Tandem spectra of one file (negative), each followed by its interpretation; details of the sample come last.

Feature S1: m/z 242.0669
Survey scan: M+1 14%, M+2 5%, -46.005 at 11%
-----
42.000 | 999 = CNO-
43.019 | 160 = C2H3O-
45.035 | 168 = C2H5O-
65.998 | 55 = C3NO-
71.014 | 41 = C3H3O2-
71.051 | 48 = C4H7O-
92.012 | 67
96.010 | 103 = C4H2NO2-
97.030 | 43 = C5H5O2-
111.007 | 51
113.023 | 58 = C5H5O3-
139.999 | 47
-----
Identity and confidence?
Ion formula C10H12NO6-; adduct and structure open. (p = 0.99). Elutes at 0.5 min. Energy setting: 30.

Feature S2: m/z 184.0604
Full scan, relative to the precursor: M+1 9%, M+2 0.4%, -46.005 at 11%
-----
41.998 | 114 = CNO-
65.998 | 999 = C3NO-
-----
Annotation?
Ion formula C8H10NO4-; adduct and structure open. (p = 0.98). Elutes at 0.4 min. Energy setting: 30.

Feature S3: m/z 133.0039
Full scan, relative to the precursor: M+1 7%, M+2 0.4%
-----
50.004 | 999 = C3N-
77.014 | 277 = C4HN2-
-----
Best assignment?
Ion C6HN2O2-, likely [M-H]- of C6H2N2O2; structure open. (p = 0.96). Elutes at 0.5 min. Energy setting: 30.

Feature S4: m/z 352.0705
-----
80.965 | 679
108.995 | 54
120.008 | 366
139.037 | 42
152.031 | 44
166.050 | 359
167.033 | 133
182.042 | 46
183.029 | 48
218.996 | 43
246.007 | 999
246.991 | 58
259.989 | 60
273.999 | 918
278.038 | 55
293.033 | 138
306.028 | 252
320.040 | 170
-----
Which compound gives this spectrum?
No annotation. Elutes at 0.6 min. Energy setting: 30.

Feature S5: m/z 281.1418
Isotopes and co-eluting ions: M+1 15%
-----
96.960 | 817 = HO4S-
281.143 | 999 = precursor
-----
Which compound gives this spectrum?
Ion C12H25O5S-, likely [M-H]- of C12H26O5S; structure open. (p = 0.99). Elutes at 0.5 min. Energy setting: 30.
Chance of each structure for C12H26O5S [M-H]-: 12-hydroxydodecyl hydrogen sulfate, O=S(=O)(O)OCCCCCCCCCCCCO (12%); 2-hydroxydodecyl hydrogen sulfate, CCCCCCCCCCC(O)COS(=O)(=O)O (6%); other (82%)

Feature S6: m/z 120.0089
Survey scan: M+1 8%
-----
41.003 | 666
50.004 | 528 = C3N-
57.975 | 194
64.018 | 454 = C4H2N-
65.004 | 903 = C4HO-
65.999 | 207 = C3NO-
92.011 | 54
92.999 | 999
-----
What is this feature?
Ion C6H2NO2-, likely [M-H]- of C6H3NO2; structure open. (p = 0.98). Elutes at 0.5 min. Energy setting: 30.
Chance of each structure for C6H3NO2 [M-H]-: 4-oxopyran-2-carbonitrile, N#Cc1cc(=O)cco1 (10%); furan-2-carbonyl cyanide, N#CC(=O)c1ccco1 (5%); N#Cc1cccc(=O)o1 (in silico) (4%); N#CC1=CC(=O)CC1=O (in silico) (4%); other (77%)

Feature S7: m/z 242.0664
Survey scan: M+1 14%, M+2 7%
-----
41.999 | 999 = CNO-
43.019 | 84 = C2H3O-
45.034 | 217 = C2H5O-
57.035 | 45 = C3H5O-
71.014 | 44 = C3H3O2-
81.034 | 49 = C5H5O-
92.015 | 59
96.007 | 113
113.022 | 60
-----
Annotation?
Ion C10H12NO6-, likely [M-H]- of C10H13NO6; structure open. (p = 0.98). Elutes at 0.5 min. Energy setting: 30.
Chance of each structure for C10H13NO6 [M-H]-: diethyl 3,4-dioxopyrrolidine-2,5-dicarboxylate, CCOC(=O)C1NC(C(=O)OCC)C(=O)C1=O (10%); CCOC(=O)C=CC(=O)OCC1COC(=O)N1 (6%); CCOC(=O)C1=C(O)C(=O)NC1C(=O)OCC (in silico) (6%); other (78%)

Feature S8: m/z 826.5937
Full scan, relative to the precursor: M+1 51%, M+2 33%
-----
303.231 | 52 = C20H31O2-
752.563 | 999
826.599 | 77 = precursor
-----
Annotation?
Ion C46H85NO9P-, likely [M+CH3COO]- of C44H82NO7P; structure open. Class: Glycerophospholipids. (p = 0.92). Elutes at 0.7 min. Energy setting: 30.

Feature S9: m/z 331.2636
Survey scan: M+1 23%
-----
59.015 | 87 = C2H3O2-
61.988 | 12
71.014 | 9 = C3H3O2-
83.049 | 11 = C5H7O-
181.119 | 5
205.124 | 6 = C13H17O2-
219.138 | 5 = C14H19O2-
233.231 | 11
259.239 | 16
287.204 | 5 = C19H27O2-
287.274 | 48 = C21H35-
313.254 | 28 = C22H33O-
329.250 | 19
331.264 | 999 = precursor
-----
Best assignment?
Ion formula C22H35O2-; adduct and structure open. Class: Fatty Acyls. (p = 1.00). Elutes at 0.6 min. Energy setting: 30.

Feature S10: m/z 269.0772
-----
41.999 | 288 = CNO-
52.020 | 83 = C3H2N-
55.020 | 61 = C3H3O-
65.999 | 475 = C3NO-
67.991 | 111
71.013 | 103 = C3H3O2-
71.050 | 184 = C4H7O-
80.014 | 144 = C4H2NO-
81.034 | 82 = C5H5O-
90.022 | 64
97.987 | 999 = C3NO3-
99.044 | 144 = C5H7O2-
106.018 | 57
112.039 | 157 = C5H6NO2-
124.990 | 73
164.035 | 174 = C8H6NO3-
166.049 | 154
210.076 | 233 = C10H12NO4-
-----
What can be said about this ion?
Ion C11H13N2O6-, likely [M-H]- of C11H14N2O6; structure open. (p = 0.96). Elutes at 0.5 min. Energy setting: 30.

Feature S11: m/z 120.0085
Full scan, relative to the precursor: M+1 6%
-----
41.003 | 560
50.006 | 226
57.977 | 364
64.021 | 511 = C4H2N-
65.005 | 374 = C4HO-
66.000 | 259 = C3NO-
92.017 | 83
92.999 | 999
-----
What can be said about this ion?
Ion C6H2NO2-, likely [M-H]- of C6H3NO2; structure open. (p = 0.98). Elutes at 0.4 min. Energy setting: 30.
Chance of each structure for C6H3NO2 [M-H]-: 4-oxopyran-2-carbonitrile, N#Cc1cc(=O)cco1 (10%); furan-2-carbonyl cyanide, N#CC(=O)c1ccco1 (5%); N#Cc1cccc(=O)o1 (in silico) (4%); N#CC1=CC(=O)CC1=O (in silico) (4%); other (77%)

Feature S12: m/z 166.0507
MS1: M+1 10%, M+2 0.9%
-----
41.004 | 42 = C2HO-
43.019 | 201 = C2H3O-
45.036 | 130 = C2H5O-
50.005 | 148 = C3N-
51.008 | 53
53.024 | 44
64.020 | 150 = C4H2N-
65.004 | 607 = C4HO-
65.999 | 47 = C3NO-
92.015 | 636
92.998 | 999
94.029 | 197 = C5H4NO-
98.990 | 40
120.009 | 563
-----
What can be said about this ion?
Ion formula C8H8NO3-; adduct and structure open. (p = 0.99). Elutes at 0.5 min. Energy setting: 30.

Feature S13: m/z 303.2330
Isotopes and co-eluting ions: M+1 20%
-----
59.014 | 704 = C2H3O2-
71.014 | 50 = C3H3O2-
83.050 | 76 = C5H7O-
177.165 | 38 = C13H21-
205.197 | 49 = C15H25-
231.213 | 162 = C17H27-
259.244 | 182 = C19H31-
285.220 | 32
303.233 | 999 = precursor
-----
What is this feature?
C20H32O2, [M-H]-: FA 20:4 or an isomer (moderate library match). Elutes at 0.6 min. Energy setting: 30.

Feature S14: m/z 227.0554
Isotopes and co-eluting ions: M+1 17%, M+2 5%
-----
50.008 | 111
77.015 | 115
81.000 | 141
82.007 | 331
96.992 | 386 = C4HO3-
99.051 | 234
99.924 | 549
106.999 | 135 = C2H3O5-
113.025 | 111 = C5H5O3-
125.996 | 999
126.032 | 733
137.023 | 599 = C7H5O3-
137.034 | 92
143.024 | 187
152.002 | 64
154.028 | 778
155.036 | 764 = C7H7O4-
199.021 | 166
-----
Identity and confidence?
Ion formula C10H11O6-; adduct and structure open. (p = 0.99). Elutes at 0.5 min. Energy setting: 30.

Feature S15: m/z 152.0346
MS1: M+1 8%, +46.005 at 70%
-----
50.005 | 139
52.019 | 170 = C3H2N-
64.019 | 189 = C4H2N-
65.004 | 999 = C4HO-
65.995 | 96
80.014 | 158 = C4H2NO-
92.014 | 633
92.997 | 360
110.002 | 165
120.007 | 560
122.037 | 87
-----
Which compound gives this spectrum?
Ion formula C7H6NO3-; adduct and structure open. (p = 1.00). Elutes at 0.4 min. Energy setting: 30.

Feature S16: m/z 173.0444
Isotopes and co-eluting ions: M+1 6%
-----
43.019 | 374 = C2H3O-
45.038 | 503
68.998 | 999 = C3HO2-
69.007 | 237
99.008 | 745 = C4H3O3-
114.026 | 381
-----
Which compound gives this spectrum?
Ion formula C7H9O5-; adduct and structure open. (p = 1.00). Elutes at 0.4 min. Energy setting: 30.

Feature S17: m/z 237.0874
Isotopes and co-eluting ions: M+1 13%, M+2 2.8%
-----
41.999 | 389 = CNO-
65.999 | 119 = C3NO-
91.029 | 67 = C5H3N2-
96.959 | 72
119.025 | 999
-----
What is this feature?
Ion C11H13N2O4-, likely [M-H]- of C11H14N2O4; structure open. (p = 0.98). Elutes at 0.5 min. Energy setting: 30.

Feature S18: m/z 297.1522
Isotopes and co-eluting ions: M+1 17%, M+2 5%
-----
183.011 | 176 = C8H7O3S-
184.019 | 49
297.152 | 999 = precursor
-----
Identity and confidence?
Ion C16H25O3S-, likely [M-H]- of C16H26O3S; structure open. Class: Benzene and substituted derivatives. (p = 1.00). Elutes at 0.5 min. Energy setting: 30.
Chance of each structure for C16H26O3S [M-H]-: 4-decan-3-ylbenzenesulfonic acid, CCCCCCCC(CC)c1ccc(S(=O)(=O)O)cc1 (19%); 4-decan-2-ylbenzenesulfonic acid, CCCCCCCCC(C)c1ccc(S(=O)(=O)O)cc1 (7%); 4-decylbenzenesulfonic acid, CCCCCCCCCCc1ccc(S(=O)(=O)O)cc1 (5%); 4-decan-5-ylbenzenesulfonic acid, CCCCCC(CCCC)c1ccc(S(=O)(=O)O)cc1 (4%); C10-LAS, CCCCCCC(CCC)c1ccc(S(=O)(=O)O)cc1 (4%); other (61%)

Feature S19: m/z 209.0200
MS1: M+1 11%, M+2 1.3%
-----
50.004 | 285 = C3N-
52.019 | 292 = C3H2N-
77.014 | 188 = C4HN2-
96.960 | 56
97.987 | 55 = C3NO3-
122.996 | 999
-----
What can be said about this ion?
Ion C8H5N2O5-; neutral C8H6N2O5, RDBE 7; structure open. Elutes at 0.5 min. Energy setting: 30.

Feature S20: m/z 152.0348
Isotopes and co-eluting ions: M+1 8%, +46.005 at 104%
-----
50.004 | 155 = C3N-
52.022 | 79
64.022 | 188
65.004 | 591 = C4HO-
66.002 | 51
80.015 | 210 = C4H2NO-
82.005 | 227
92.016 | 405
92.999 | 999
108.012 | 195
120.010 | 531
-----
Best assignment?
Ion formula C7H6NO3-; adduct and structure open. (p = 1.00). Elutes at 0.5 min. Energy setting: 30.

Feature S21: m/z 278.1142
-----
82.066 | 208 = C5H8N-
124.041 | 103 = C6H6NO2-
126.057 | 171 = C6H8NO2-
133.041 | 51 = C7H5N2O-
135.945 | 49
161.072 | 999 = C9H9N2O-
207.114 | 797 = C11H15N2O2-
-----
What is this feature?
Ion C13H16N3O4-; neutral C13H17N3O4, RDBE 7; structure open. Elutes at 0.6 min. Energy setting: 30.

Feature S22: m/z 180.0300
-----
52.020 | 45 = C3H2N-
65.998 | 680 = C3NO-
79.008 | 61
79.956 | 74
80.015 | 308 = C4H2NO-
92.015 | 53
107.000 | 999
108.008 | 129
122.996 | 160
-----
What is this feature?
Ion formula C8H6NO4-; adduct and structure open. (p = 1.00). Elutes at 0.5 min. Energy setting: 30.

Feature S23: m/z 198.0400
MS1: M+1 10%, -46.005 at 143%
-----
52.020 | 373 = C3H2N-
54.034 | 42 = C3H4N-
57.977 | 109
65.999 | 362 = C3NO-
80.012 | 999
108.008 | 179
139.911 | 102
-----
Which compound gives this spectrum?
Ion formula C8H8NO5-; adduct and structure open. (p = 0.97). Elutes at 0.4 min. Energy setting: 30.

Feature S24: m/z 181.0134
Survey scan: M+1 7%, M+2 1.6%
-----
50.004 | 64
51.025 | 217 = C4H3-
53.038 | 44
57.977 | 69
57.981 | 46
65.040 | 257 = C5H5-
65.045 | 122
80.015 | 190
96.959 | 359
109.028 | 999 = C6H5O2-
-----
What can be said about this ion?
Ion C8H5O5-, likely [M-H]- of C8H6O5; structure open. (p = 0.98). Elutes at 0.5 min. Energy setting: 30.

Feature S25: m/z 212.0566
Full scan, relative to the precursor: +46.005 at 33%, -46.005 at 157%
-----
65.999 | 873 = C3NO-
79.005 | 52
80.014 | 179 = C4H2NO-
107.000 | 999
108.009 | 142
122.995 | 503
-----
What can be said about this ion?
Ion formula C9H10NO5-; adduct and structure open. (p = 1.00). Elutes at 0.6 min. Energy setting: 30.

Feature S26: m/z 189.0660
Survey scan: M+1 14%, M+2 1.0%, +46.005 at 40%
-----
64.019 | 999 = C4H2N-
88.018 | 226
90.034 | 125 = C6H4N-
115.030 | 588
126.901 | 74
143.025 | 118
-----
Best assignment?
Ion formula probably C10H9N2O2-. (p = 0.78). Elutes at 0.5 min. Energy setting: 30.

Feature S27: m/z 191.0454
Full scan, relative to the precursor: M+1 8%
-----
42.000 | 56 = CNO-
64.019 | 248 = C4H2N-
90.019 | 55
91.029 | 74 = C5H3N2-
92.013 | 86
106.017 | 96
119.025 | 999
-----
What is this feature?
Ion formula C9H7N2O3-; adduct and structure open. Class: Pyridines and derivatives. (p = 1.00). Elutes at 0.5 min. Energy setting: 30.

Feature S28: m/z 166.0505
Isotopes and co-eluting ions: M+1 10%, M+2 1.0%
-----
41.004 | 67 = C2HO-
43.019 | 236 = C2H3O-
45.035 | 203 = C2H5O-
50.005 | 71 = C3N-
64.020 | 85 = C4H2N-
65.004 | 455 = C4HO-
92.013 | 960
92.997 | 896
120.009 | 999
-----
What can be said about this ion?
Ion formula C8H8NO3-; adduct and structure open. (p = 0.99). Elutes at 0.4 min. Energy setting: 30.

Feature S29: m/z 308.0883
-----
41.999 | 129 = CNO-
45.035 | 73 = C2H5O-
64.020 | 62 = C4H2N-
66.035 | 192 = C4H4N-
68.998 | 175 = C3HO2-
109.017 | 959
110.025 | 164 = C5H4NO2-
113.024 | 163 = C5H5O3-
119.026 | 999
136.005 | 108
138.056 | 163 = C7H8NO2-
148.029 | 63
152.035 | 96 = C7H6NO3-
153.043 | 226
163.014 | 53
163.050 | 79 = C8H7N2O2-
191.046 | 200 = C9H7N2O3-
-----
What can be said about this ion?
Ion C13H14N3O6-, likely [M-H]- of C13H15N3O6; structure open. (p = 0.91). Elutes at 0.5 min. Energy setting: 30.

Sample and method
Acquired on: ABI Sciex 6600 TripleTOF
Method: HILIC, negative mode
Run type: pooled QC
Sample: material: Holobiont; chromatography: HILIC; ACQUITY UPLC BEH Amide (100 x 2.1mm,1.7um); sample source: holobiont
Title: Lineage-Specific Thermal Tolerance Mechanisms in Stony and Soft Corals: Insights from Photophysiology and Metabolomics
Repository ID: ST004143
